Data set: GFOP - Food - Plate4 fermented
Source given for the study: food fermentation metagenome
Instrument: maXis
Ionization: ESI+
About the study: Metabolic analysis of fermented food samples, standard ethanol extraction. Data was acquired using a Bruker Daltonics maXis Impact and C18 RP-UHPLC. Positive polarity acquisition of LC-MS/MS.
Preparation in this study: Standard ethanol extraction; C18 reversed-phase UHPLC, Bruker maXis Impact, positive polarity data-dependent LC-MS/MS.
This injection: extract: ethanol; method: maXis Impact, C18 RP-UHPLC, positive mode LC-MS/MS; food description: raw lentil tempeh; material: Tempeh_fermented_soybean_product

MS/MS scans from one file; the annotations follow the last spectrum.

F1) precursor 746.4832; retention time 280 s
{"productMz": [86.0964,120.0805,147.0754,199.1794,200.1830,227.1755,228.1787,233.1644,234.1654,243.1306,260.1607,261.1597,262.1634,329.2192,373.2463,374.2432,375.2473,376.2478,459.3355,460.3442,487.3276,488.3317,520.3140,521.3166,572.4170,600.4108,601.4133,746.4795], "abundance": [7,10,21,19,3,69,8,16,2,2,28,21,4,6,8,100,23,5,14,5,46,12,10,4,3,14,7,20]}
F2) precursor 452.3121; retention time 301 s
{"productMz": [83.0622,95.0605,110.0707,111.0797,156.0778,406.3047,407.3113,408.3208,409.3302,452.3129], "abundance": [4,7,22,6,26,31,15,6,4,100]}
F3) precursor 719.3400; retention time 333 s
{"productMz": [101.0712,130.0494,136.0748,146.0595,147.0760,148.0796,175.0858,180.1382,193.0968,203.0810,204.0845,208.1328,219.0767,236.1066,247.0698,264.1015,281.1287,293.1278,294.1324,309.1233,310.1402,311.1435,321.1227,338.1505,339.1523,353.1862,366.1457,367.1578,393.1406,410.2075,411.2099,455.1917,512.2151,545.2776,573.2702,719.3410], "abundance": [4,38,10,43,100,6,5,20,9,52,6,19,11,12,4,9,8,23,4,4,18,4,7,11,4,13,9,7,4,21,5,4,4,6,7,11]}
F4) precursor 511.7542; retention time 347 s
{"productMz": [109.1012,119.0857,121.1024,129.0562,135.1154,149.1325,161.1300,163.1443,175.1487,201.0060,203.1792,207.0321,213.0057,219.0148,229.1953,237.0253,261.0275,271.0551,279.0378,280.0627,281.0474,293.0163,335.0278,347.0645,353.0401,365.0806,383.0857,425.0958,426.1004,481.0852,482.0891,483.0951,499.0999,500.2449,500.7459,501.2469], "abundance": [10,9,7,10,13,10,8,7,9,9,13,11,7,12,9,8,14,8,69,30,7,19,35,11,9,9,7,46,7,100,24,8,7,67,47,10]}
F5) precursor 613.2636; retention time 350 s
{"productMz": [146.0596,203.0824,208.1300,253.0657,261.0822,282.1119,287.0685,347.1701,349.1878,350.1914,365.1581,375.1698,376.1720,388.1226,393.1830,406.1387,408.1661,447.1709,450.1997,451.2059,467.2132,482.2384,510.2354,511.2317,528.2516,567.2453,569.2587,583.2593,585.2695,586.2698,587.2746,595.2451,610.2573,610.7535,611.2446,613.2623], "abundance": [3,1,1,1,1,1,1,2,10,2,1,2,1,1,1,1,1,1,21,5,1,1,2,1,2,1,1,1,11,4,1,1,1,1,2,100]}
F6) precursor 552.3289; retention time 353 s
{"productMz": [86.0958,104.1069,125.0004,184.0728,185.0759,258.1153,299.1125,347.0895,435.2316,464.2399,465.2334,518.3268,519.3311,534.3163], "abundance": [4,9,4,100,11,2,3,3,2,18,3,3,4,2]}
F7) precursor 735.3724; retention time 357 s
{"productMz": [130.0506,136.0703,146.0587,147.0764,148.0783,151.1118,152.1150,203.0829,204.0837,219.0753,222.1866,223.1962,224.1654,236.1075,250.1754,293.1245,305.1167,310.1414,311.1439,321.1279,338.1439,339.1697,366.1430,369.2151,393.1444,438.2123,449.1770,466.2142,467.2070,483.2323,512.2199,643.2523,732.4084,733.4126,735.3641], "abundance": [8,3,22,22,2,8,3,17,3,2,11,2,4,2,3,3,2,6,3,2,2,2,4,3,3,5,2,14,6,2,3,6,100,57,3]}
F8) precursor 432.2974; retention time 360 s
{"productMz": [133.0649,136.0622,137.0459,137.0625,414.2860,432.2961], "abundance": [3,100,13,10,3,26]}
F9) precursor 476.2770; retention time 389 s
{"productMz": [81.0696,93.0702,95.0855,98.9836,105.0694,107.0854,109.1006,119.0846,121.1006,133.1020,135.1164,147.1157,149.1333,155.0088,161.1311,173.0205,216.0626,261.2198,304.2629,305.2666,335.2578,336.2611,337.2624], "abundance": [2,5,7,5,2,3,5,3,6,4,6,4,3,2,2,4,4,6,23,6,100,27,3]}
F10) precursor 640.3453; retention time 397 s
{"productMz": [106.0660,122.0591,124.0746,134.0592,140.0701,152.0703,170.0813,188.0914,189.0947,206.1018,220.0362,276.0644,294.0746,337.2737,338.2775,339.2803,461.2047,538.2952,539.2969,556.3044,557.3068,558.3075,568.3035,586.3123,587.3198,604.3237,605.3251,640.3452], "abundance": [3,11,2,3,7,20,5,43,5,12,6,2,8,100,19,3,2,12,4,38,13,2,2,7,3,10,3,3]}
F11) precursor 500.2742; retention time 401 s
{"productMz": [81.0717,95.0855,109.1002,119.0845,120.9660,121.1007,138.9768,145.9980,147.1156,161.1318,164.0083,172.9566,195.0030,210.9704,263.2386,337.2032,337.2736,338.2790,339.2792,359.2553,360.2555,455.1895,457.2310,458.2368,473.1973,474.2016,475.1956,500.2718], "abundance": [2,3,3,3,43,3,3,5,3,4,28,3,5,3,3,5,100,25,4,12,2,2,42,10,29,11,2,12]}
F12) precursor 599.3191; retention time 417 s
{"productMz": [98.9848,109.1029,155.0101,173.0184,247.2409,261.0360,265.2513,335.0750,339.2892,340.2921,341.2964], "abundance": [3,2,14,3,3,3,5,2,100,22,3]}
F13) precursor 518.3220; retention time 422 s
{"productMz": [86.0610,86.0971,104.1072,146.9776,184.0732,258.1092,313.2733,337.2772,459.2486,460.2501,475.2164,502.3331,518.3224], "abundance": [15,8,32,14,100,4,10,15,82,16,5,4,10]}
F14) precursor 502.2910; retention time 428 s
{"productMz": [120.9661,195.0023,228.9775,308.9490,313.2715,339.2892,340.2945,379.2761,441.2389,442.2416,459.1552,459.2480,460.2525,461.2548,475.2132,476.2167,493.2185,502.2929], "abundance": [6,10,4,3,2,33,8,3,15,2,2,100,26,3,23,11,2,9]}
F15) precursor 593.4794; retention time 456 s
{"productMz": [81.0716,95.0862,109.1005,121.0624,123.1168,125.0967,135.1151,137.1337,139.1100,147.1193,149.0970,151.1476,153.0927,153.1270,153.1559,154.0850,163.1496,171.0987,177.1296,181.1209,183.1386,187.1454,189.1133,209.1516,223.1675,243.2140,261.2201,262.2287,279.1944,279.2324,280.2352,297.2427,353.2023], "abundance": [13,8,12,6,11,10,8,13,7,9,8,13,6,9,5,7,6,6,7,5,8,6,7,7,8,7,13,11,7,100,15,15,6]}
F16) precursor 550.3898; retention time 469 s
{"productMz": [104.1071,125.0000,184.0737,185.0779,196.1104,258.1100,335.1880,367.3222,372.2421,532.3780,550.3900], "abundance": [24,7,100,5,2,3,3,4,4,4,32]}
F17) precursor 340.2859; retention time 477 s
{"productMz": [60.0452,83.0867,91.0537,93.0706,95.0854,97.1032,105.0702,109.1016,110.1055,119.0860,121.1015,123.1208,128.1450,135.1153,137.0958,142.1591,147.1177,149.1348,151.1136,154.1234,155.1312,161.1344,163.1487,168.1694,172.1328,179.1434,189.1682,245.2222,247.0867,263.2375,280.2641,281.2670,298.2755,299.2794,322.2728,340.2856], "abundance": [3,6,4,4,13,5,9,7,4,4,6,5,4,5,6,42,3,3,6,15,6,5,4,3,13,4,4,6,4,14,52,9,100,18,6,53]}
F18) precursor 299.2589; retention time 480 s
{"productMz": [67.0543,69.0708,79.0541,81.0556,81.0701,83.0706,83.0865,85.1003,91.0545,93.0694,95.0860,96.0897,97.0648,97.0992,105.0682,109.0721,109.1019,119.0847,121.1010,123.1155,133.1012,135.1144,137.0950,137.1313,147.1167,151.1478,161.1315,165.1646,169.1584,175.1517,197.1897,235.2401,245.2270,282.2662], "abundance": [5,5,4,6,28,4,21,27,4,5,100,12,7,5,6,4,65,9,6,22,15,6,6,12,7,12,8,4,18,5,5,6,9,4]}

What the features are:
F1 (746.4832): Likely formula C38H63N7O8 ([M+H]+, ion C38H64N7O8+). Likely class: Polypeptides.
Peak assignments: 86.0964: C5H12N+; 120.0805: C8H10N+; 147.0754: C5H11N2O3+; 199.1794: C11H23N2O+; 227.1755: C12H23N2O2+; 233.1644: C14H21N2O+; 261.1597: C15H21N2O2+; 746.4795: C38H64N7O8+ precursor
F2 (452.3121): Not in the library, but it fragments like FA 18:2 amide of histidine offset by +34.0055 = +H2O2. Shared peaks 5, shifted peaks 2. So [M+H]+ of C24H41N3O5. The link is tentative.
Peak assignments: 83.0622: C4H7N2+; 95.0605: C5H7N2+; 110.0707: C5H8N3+; 111.0797: C7H11O+; 406.3047: C23H40N3O3+ loss of CH2O2; 452.3129: C24H42N3O5+ precursor
F3 (719.3400): Unassigned.
F4 (511.7542): Unknown.
F5 (613.2636): Not annotated.
F6 (552.3289): Likely formula C26H50NO9P ([M+H]+, ion C26H51NO9P+). Likely class: Glycerophospholipids.
Peak assignments: 104.1069: C5H14NO+; 125.0004: C2H6O4P+; 184.0728: C5H15NO4P+; 464.2399: C21H39NO8P+ loss of C5H12O
F7 (735.3724): No confident match or formula.
F8 (432.2974): Likely formula C23H37N5O3 ([M+H]+, ion C23H38N5O3+).
Ranked candidates for C23H37N5O3 [M+H]+: O=C(O)CCCCCCCCCCCCCCCCC(=O)Nc1ncnc2nc[nH]c12 (in silico) (0.15); something else (0.85)
Peak assignments: 136.0622: C5H6N5+; 137.0459: C5H5N4O+; 432.2961: C23H38N5O3+ precursor
F9 (476.2770): lysophosphatidylethanolamine; LPE 18:3; C23H42NO7P; [M+H]+.
Peak assignments: 93.0702: C7H9+; 95.0855: C7H11+; 98.9836: H4O4P+; 109.1006: C8H13+; 121.1006: C9H13+; 135.1164: C10H15+; 173.0205: C3H10O6P+; 261.2198: C18H29O+; 304.2629: C20H34NO+; 335.2578: C21H35O3+
F10 (640.3453): Likely formula C29H54NO12P ([M+H]+, ion C29H55NO12P+). Likely class: Glycerophospholipids.
Ranked candidates for C29H54NO12P [M+H]+: CCCCCC=CCC=CCCCCCCCC(=O)OCC(O)COP(=O)(O)OCCNCC1(O)OCC(O)C(O)C1O (0.44); CCCCCC=CCC=CCCCCCCCC(=O)OC(CO)COP(=O)(O)OCCNCC1(O)OCC(O)C(O)C1O (0.27); Hexosyl LPE 18:2, CCCCCC=CCC=CCCCCCCCC(=O)OC(CO)COP(=O)(O)OCCNC1OC(CO)C(O)C(O)C1O (0.06); something else (0.23)
Peak assignments: 122.0591: C7H8NO+; 140.0701: C7H10NO2+; 152.0703: C8H10NO2+; 170.0813: C8H12NO3+; 188.0914: C8H14NO4+; 206.1018: C8H16NO5+; 220.0362: C7H11NO5P+; 337.2737: C21H37O3+; 586.3123: C29H49NO9P+ loss of 3 H2O; 604.3237: C29H51NO10P+ loss of 2 H2O; 640.3452: C29H55NO12P+ precursor
F11 (500.2742): [M+Na]+ of LPE 18:2, C23H44NO7P.
Peak assignments: 145.9980: C2H6NNaO3P+; 164.0083: C2H8NNaO4P+; 359.2553: C21H36NaO3+; 457.2310: C21H39NaO7P+ loss of C2H5N; 500.2718: C23H44NNaO7P+ precursor
F12 (599.3191): Likely formula C27H51O12P ([M+H]+, ion C27H52O12P+).
Peak assignments: 155.0101: C3H8O5P+; 265.2513: C18H33O+; 339.2892: C21H39O3+
F13 (518.3220): Ion formula C24H50NNaO7P+; adduct and structure open. Likely class: Glycerophospholipids. Estimated probability 1.00.
Peak assignments: 86.0610: C4H8NO+; 86.0971: C5H12N+; 104.1072: C5H14NO+; 313.2733: C19H37O3+; 337.2772: C21H37O3+; 459.2486: C21H41NaO7P+ loss of C3H9N; 518.3224: C24H50NNaO7P+ precursor
F14 (502.2910): [M+Na]+ of C23H46NO7P. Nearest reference: LPE 18:1; the fit is partial. Double-bond position and branching are not determined. Class: lysophosphatidylethanolamine.
Peak assignments: 195.0023: C3H9NaO6P+; 441.2389: C21H39NaO6P+ loss of C2H7NO; 459.2480: C21H41NaO7P+ loss of C2H5N; 502.2929: C23H46NNaO7P+ precursor
F15 (593.4794): Ion formula C36H65O6+; adduct and structure open. Likely class: Fatty Acyls.
Peak assignments: 81.0716: C6H9+; 95.0862: C7H11+; 109.1005: C8H13+; 123.1168: C9H15+; 125.0967: C8H13O+; 135.1151: C10H15+; 137.1337: C10H17+; 139.1100: C9H15O+; 149.0970: C10H13O+; 151.1476: C11H19+; 153.0927: C9H13O2+; 153.1270: C10H17O+; 163.1496: C12H19+; 181.1209: C11H17O2+; 183.1386: C11H19O2+; 189.1133: C9H17O4+; 209.1516: C13H21O2+; 223.1675: C14H23O2+; 261.2201: C18H29O+; 279.1944: C17H27O3+; 279.2324: C18H31O2+; 297.2427: C18H33O3+
F16 (550.3898): Lipid: LPC 20:1 (C28H56NO7P, [M+H]+).
Peak assignments: 104.1071: C5H14NO+; 125.0000: C2H6O4P+; 367.3222: C23H43O3+; 550.3900: C28H57NO7P+ precursor
F17 (340.2859): Ion formula C20H38NO3+; adduct and structure open.
Peak assignments: 83.0867: C6H11+; 93.0706: C7H9+; 95.0854: C7H11+; 105.0702: C8H9+; 109.1016: C8H13+; 119.0860: C9H11+; 121.1015: C9H13+; 135.1153: C10H15+; 137.0958: C9H13O+; 142.1591: C9H20N+; 154.1234: C9H16NO+; 172.1328: C9H18NO2+; 263.2375: C18H31O+ loss of C2H7NO2; 280.2641: C18H34NO+ loss of C2H4O2; 298.2755: C18H36NO2+ loss of C2H2O; 322.2728: C20H36NO2+ loss of H2O; 340.2856: C20H38NO3+ precursor
F18 (299.2589): Ion formula C18H35O3+; adduct and structure open. Estimated probability 1.00.
Peak assignments: 67.0543: C5H7+; 69.0708: C5H9+; 79.0541: C6H7+; 81.0701: C6H9+; 83.0865: C6H11+; 85.1003: C6H13+; 91.0545: C7H7+; 93.0694: C7H9+; 95.0860: C7H11+; 97.0648: C6H9O+; 97.0992: C7H13+; 105.0682: C8H9+; 109.1019: C8H13+; 119.0847: C9H11+; 121.1010: C9H13+; 123.1155: C9H15+; 133.1012: C10H13+; 137.0950: C9H13O+; 137.1313: C10H17+; 147.1167: C11H15+; 151.1478: C11H19+; 161.1315: C12H17+; 165.1646: C12H21+; 169.1584: C11H21O+; 197.1897: C13H25O+; 235.2401: C17H31+ loss of CH2O2 + H2O; 245.2270: C18H29+ loss of 3 H2O
